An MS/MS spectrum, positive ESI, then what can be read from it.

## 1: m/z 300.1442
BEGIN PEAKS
- 177.0911 = 4
- 191.1066 = 6 C12H15O2+
- 194.1175 = 10 C11H16NO2+
- 208.0966 = 5 C11H14NO3+ (loss of C3H8O3)
- 219.1016 = 8 C13H15O3+ (loss of CH7NO3)
- 222.1125 = 60 C12H16NO3+ (loss of C2H6O3)
- 236.0921 = 6 C12H14NO4+ (loss of C2H8O2)
- 236.1277 = 12
- 237.1116 = 7
- 240.1230 = 6 C12H18NO4+ (loss of C2H4O2)
- 247.0965 = 6 C14H15O4+ (loss of 2 H2O + NH3)
- 254.1389 = 32 C13H20NO4+ (loss of CH2O2)
- 264.1230 = 23 C14H18NO4+ (loss of 2 H2O)
- 265.1071 = 14 C14H17O5+ (loss of H2O + NH3)
- 282.0983 = 9
- 282.1334 = 100 C14H20NO5+ (loss of H2O)
- 283.1179 = 14 C14H19O6+ (loss of NH3)
- 300.1451 = 15 C14H22NO6+ (precursor)
END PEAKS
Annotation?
Likely formula C14H21NO6 ([M+H]+, ion C14H22NO6+). Confidence 0.93. Eluted at 3.5 min.

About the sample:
Source given for the study: environmental samples
Acquired on: Q Exactive
Preparation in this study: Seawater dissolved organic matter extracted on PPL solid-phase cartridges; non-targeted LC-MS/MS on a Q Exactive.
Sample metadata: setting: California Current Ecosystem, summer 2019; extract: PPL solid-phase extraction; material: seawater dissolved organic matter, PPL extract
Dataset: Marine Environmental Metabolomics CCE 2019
